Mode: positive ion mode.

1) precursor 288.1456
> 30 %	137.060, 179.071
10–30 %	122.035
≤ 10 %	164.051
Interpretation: Likely formula C13H18O6 ([M+NH4]+, ion C13H22NO6+). Retention time: 9.0 min.
Assigned peaks: 179.071 = C10H11O3+ (loss of C3H11NO3); 137.060 = C8H9O2+ (loss of C5H13NO4)

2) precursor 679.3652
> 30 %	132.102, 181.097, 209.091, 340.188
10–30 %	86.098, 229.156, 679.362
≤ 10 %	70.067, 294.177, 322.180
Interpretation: The ion is C32H51N6O10+. Retention time: 9.0 min.
Assigned peaks: 679.362 = C32H51N6O10+ (precursor); 340.188 = C16H26N3O5+; 294.177 = C10H24N5O5+; 229.156 = C11H21N2O3+; 181.097 = C9H13N2O2+; 132.102 = C6H14NO2+; 86.098 = C5H12N+

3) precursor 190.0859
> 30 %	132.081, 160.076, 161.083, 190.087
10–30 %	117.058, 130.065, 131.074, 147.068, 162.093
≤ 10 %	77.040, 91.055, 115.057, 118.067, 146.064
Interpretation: Likely formula C11H11NO2 ([M+H]+, ion C11H12NO2+). Retention time: 9.0 min.
Assigned peaks: 190.087 = C11H12NO2+ (precursor); 161.083 = C10H11NO+•; 160.076 = C10H10NO+ (loss of CH2O); 147.068 = C9H9NO+•; 132.081 = C9H10N+ (loss of C2H2O2); 131.074 = C9H9N+•; 130.065 = C9H8N+ (loss of C2H4O2); 117.058 = C8H7N+•; 91.055 = C7H7+ (loss of C4H5NO2); 77.040 = C6H5+ (loss of C5H7NO2)

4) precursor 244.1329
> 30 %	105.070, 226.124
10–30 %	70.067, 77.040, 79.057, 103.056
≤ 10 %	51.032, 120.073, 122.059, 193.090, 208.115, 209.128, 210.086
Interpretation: Likely formula C15H17NO2 ([M+H]+, ion C15H18NO2+). Retention time: 9.0 min.
Assigned peaks: 226.124 = C15H16NO+ (loss of H2O); 122.059 = C7H8NO+ (loss of C8H10O); 105.070 = C8H9+ (loss of C7H9NO2); 103.056 = C8H7+ (loss of C7H11NO2); 77.040 = C6H5+ (loss of C9H13NO2)

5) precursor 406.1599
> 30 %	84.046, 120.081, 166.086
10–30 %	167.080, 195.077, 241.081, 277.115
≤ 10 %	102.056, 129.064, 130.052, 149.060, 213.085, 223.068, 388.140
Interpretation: The ion is C19H24N3O7+. Retention time: 9.0 min.
Assigned peaks: 241.081 = C10H13N2O5+ (loss of C9H11NO2); 195.077 = C9H11N2O3+; 149.060 = C9H9O2+; 120.081 = C8H10N+; 102.056 = C4H8NO2+

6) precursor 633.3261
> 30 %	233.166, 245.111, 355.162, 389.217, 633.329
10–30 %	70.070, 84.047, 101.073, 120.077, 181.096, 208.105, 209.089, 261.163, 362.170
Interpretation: Likely formula C30H44N6O9 ([M+H]+, ion C30H45N6O9+). Retention time: 9.1 min.
Assigned peaks: 633.329 = C30H45N6O9+ (precursor); 355.162 = C15H23N4O6+; 261.163 = C20H21+; 245.111 = C5H17N4O7+; 233.166 = C14H21N2O+; 209.089 = C5H13N4O5+; 208.105 = C5H14N5O4+; 120.077 = C3H10N3O2+
Ranked candidates for C30H44N6O9 [M+H]+: CC(C)CC(NC(=O)C(N)Cc1ccccc1)C(=O)NC(CCC(N)=O)C(=O)N1CCCC1C(=O)NC(CCC(=O)O)C(=O)O (in silico) (10%); CCC(C)C(NC(=O)C(N)Cc1ccccc1)C(=O)NC(CCC(N)=O)C(=O)N1CCCC1C(=O)NC(CCC(=O)O)C(=O)O (in silico) (3%); something else (87%)

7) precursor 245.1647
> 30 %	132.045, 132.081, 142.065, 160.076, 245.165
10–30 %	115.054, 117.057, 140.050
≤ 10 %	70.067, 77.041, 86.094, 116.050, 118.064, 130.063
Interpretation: Likely formula C15H20N2O ([M+H]+, ion C15H21N2O+). Retention time: 9.1 min.
Assigned peaks: 245.165 = C15H21N2O+ (precursor); 160.076 = C10H10NO+ (loss of C5H11N); 142.065 = C10H8N+ (loss of C5H13NO); 132.081 = C9H10N+ (loss of C6H11NO); 132.045 = C8H6NO+ (loss of C7H15N); 117.057 = C8H7N+•; 116.050 = C8H6N+ (loss of C7H15NO); 115.054 = C9H7+ (loss of C6H14N2O)
Ranked candidates for C15H20N2O [M+H]+: 2'-(2-methylpropyl)spiro[1H-indole-3,3'-pyrrolidine]-2-one, CC(C)CC1NCCC12C(=O)Nc1ccccc12 (in silico) (8%); 2'-tert-butylspiro[1H-indole-3,3'-pyrrolidine]-2-one, CC(C)(C)C1NCCC12C(=O)Nc1ccccc12 (6%); something else (86%)

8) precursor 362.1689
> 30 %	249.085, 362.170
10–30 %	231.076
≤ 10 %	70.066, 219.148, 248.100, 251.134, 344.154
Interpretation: Likely formula C16H25N3O5 ([M+Na]+, ion C16H25N3NaO5+). Retention time: 9.1 min.
Assigned peaks: 362.170 = C16H25N3NaO5+ (precursor); 249.085 = C10H14N2NaO4+ (loss of C6H11NO); 248.100 = C10H15N3NaO3+ (loss of C6H10O2); 231.076 = C10H12N2NaO3+ (loss of C6H13NO2); 219.148 = C11H20N2NaO+ (loss of C5H5NO4)
Ranked candidates for C16H25N3O5 [M+Na]+: CCC(C)C(NC(=O)C1CCCN1C(=O)C1CCC(=O)N1)C(=O)O (in silico) (14%); CC(C)CC(NC(=O)C1CCCN1C(=O)C1CCC(=O)N1)C(=O)O (in silico) (8%); something else (78%)

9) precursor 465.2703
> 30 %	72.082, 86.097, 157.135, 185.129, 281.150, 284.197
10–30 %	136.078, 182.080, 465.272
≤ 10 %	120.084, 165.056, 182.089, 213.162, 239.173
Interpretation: Likely formula C23H36N4O6 ([M+H]+, ion C23H37N4O6+). Retention time: 9.1 min.
Assigned peaks: 465.272 = C23H37N4O6+ (precursor); 284.197 = C14H26N3O3+ (loss of C9H11NO3); 281.150 = C14H21N2O4+ (loss of C9H16N2O2); 239.173 = C8H23N4O4+; 185.129 = C9H17N2O2+; 165.056 = C9H9O3+; 157.135 = C8H17N2O+; 86.097 = C5H12N+; 72.082 = C4H10N+

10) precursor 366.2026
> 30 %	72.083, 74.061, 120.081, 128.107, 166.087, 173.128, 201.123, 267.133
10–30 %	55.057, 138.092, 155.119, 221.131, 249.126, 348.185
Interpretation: Likely formula C18H27N3O5 ([M+H]+, ion C18H28N3O5+). Retention time: 9.1 min.
Assigned peaks: 267.133 = C13H19N2O4+ (loss of C5H9NO); 249.126 = C16H15N3+•; 201.123 = C9H17N2O3+ (loss of C9H11NO2); 173.128 = C8H17N2O2+ (loss of C10H11NO3); 166.087 = C9H12NO2+; 155.119 = C8H15N2O+; 138.092 = C8H12NO+; 128.107 = C7H14NO+; 120.081 = C8H10N+; 74.061 = C3H8NO+
Ranked candidates for C18H27N3O5 [M+H]+: Val-Thr-Phe, CC(C)C(N)C(=O)NC(C(=O)NC(Cc1ccccc1)C(=O)O)C(C)O (44%); something else (56%)

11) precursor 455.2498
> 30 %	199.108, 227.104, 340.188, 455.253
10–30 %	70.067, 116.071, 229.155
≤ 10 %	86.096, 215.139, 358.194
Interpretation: Likely formula C21H34N4O7 ([M+H]+, ion C21H35N4O7+). Retention time: 9.1 min.
Assigned peaks: 455.253 = C21H35N4O7+ (precursor); 340.188 = C16H26N3O5+ (loss of C5H9NO2); 229.155 = C11H21N2O3+; 227.104 = C10H15N2O4+; 215.139 = C10H19N2O3+; 199.108 = C9H15N2O3+; 116.071 = C5H10NO2+
Ranked candidates for C21H34N4O7 [M+H]+: CCC(C)C(NC(=O)C(CCC(=O)O)NC(=O)C1CCCN1)C(=O)N1CCCC1C(=O)O (in silico) (7%); CC(C)CC(NC(=O)C(CCC(=O)O)NC(=O)C1CCCN1)C(=O)N1CCCC1C(=O)O (in silico) (4%); something else (89%)

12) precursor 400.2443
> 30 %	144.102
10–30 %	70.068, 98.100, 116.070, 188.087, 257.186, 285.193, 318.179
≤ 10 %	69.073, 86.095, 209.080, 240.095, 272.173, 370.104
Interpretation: Likely formula C19H33N3O6 ([M+H]+, ion C19H34N3O6+). Retention time: 9.1 min.
Assigned peaks: 257.186 = C13H25N2O3+ (loss of C6H9NO3); 144.102 = C7H14NO2+

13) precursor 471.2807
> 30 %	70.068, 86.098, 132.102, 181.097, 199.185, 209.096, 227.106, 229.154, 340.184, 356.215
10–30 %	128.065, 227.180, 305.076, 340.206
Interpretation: Likely formula C22H38N4O7 ([M+H]+, ion C22H39N4O7+). Retention time: 9.1 min.
Assigned peaks: 227.180 = C17H23+; 209.096 = C15H13O+; 181.097 = C9H13N2O2+; 132.102 = C6H14NO2+; 86.098 = C5H12N+

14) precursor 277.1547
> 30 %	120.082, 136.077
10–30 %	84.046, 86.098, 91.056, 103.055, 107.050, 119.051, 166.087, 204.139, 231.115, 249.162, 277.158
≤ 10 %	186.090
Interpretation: The ion is C15H21N2O3+. Retention time: 9.1 min.
Assigned peaks: 277.158 = C15H21N2O3+ (precursor); 249.162 = C14H21N2O2+ (loss of CO); 231.115 = C13H15N2O2+ (loss of C2H6O); 204.139 = C13H18NO+ (loss of C2H3NO2); 166.087 = C9H12NO2+ (loss of C6H9NO); 136.077 = C8H10NO+ (loss of C7H11NO2); 120.082 = C8H10N+ (loss of C7H11NO3); 107.050 = C7H7O+ (loss of C8H14N2O2); 103.055 = C8H7+ (loss of C7H14N2O3)
Ranked candidates: Cyclo(Tyr-Leu), CC(C)CC1NC(=O)C(Cc2ccc(O)cc2)NC1=O as [M+H]+ (21%); CCC(C)C1NC(=O)C(Cc2ccc(O)cc2)NC1=O as [M+H]+ (21%); H-Leu-Tyr-OH, CC(C)CC(N)C(=O)NC(Cc1ccc(O)cc1)C(=O)O as [M+H-H2O]+ (3%); something else (55%)

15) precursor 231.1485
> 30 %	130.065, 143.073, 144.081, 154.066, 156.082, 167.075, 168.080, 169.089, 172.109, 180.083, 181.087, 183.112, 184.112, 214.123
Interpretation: Likely formula C14H18N2O ([M+H]+, ion C14H19N2O+). Retention time: 9.2 min.
Assigned peaks: 214.123 = C14H16NO+ (loss of NH3); 184.112 = C13H14N+ (loss of CH5NO); 169.089 = C12H11N+•; 156.082 = C11H10N+ (loss of C3H9NO); 154.066 = C11H8N+ (loss of C3H11NO); 144.081 = C10H10N+ (loss of C4H9NO); 143.073 = C10H9N+•; 130.065 = C9H8N+ (loss of C5H11NO)

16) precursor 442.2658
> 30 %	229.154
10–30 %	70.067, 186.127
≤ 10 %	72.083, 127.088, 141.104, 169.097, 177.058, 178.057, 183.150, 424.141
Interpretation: Likely formula C20H35N5O6 ([M+H]+, ion C20H36N5O6+). Retention time: 9.2 min.
Assigned peaks: 229.154 = C11H21N2O3+; 169.097 = C8H13N2O2+
Ranked candidates for C20H35N5O6 [M+H]+: CCC(C)C(NC(=O)C1CCCN1C(=O)C(NC(=O)C(N)CC(N)=O)C(C)C)C(=O)O (in silico) (12%); CC(C)CC(NC(=O)C1CCCN1C(=O)C(NC(=O)C(N)CC(N)=O)C(C)C)C(=O)O (in silico) (6%); something else (82%)

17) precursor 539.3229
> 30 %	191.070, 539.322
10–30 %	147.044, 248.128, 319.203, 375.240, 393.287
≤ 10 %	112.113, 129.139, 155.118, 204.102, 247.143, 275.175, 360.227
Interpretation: Likely formula C30H42N4O5 ([M+H]+, ion C30H43N4O5+). Retention time: 9.2 min.
Assigned peaks: 539.322 = C30H43N4O5+ (precursor); 393.287 = C21H37N4O3+ (loss of C9H6O2); 375.240 = C20H31N4O3+ (loss of C10H12O2); 360.227 = C20H30N3O3+ (loss of C10H13NO2); 319.203 = C18H27N2O3+; 275.175 = C16H23N2O2+; 248.128 = C14H18NO3+; 247.143 = C14H19N2O2+; 204.102 = C12H14NO2+; 191.070 = C11H11O3+; 155.118 = C8H15N2O+; 147.044 = C9H7O2+; 129.139 = C7H17N2+; 112.113 = C7H14N+
Ranked candidates for C30H42N4O5 [M+H]+: COc1ccc(C=CC(=O)N2CCCCNCCCNC(c3ccc(O)cc3)CC(=O)NCCC2)cc1OC (in silico) (13%); something else (87%)

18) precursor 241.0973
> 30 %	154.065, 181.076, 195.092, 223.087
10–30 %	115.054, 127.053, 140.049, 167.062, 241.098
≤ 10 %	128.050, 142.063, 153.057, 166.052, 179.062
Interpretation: Level 2: 3-(9H-pyrido(3,4-b)indol-1-yl)propanoic acid | C14H12N2O2 | [M+H]+ | O=C(O)CCc1nccc2c1[nH]c1ccccc12. Retention time: 9.2 min.
Assigned peaks: 241.098 = C14H13N2O2+ (precursor); 223.087 = C14H11N2O+ (loss of H2O); 195.092 = C13H11N2+ (loss of CH2O2); 181.076 = C12H9N2+ (loss of C2H4O2); 154.065 = C11H8N+ (loss of C3H5NO2); 140.049 = C10H6N+ (loss of C4H7NO2); 115.054 = C9H7+ (loss of C5H6N2O2)

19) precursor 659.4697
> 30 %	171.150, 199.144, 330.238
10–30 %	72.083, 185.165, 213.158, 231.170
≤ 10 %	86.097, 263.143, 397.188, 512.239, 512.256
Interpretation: The ion is C32H63N6O8+. Retention time: 9.2 min.
Assigned peaks: 231.170 = C11H23N2O3+; 199.144 = C10H19N2O2+; 185.165 = C10H21N2O+; 171.150 = C9H19N2O+; 86.097 = C5H12N+

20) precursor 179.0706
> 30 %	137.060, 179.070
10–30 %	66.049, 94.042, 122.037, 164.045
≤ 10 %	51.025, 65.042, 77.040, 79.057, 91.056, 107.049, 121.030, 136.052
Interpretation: The ion is C10H11O3+. This ion alone may not settle the call. Retention time: 9.2 min.
Assigned peaks: 179.070 = C10H11O3+ (precursor); 137.060 = C8H9O2+ (loss of C2H2O); 122.037 = C7H6O2+•; 107.049 = C7H7O+ (loss of C3H4O2); 94.042 = C6H6O+•

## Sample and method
Source given for the study: vinegar
Mass spectrometer: Agilent 5977B,  TripleTOF5600
Material: commercial vinegar
Project: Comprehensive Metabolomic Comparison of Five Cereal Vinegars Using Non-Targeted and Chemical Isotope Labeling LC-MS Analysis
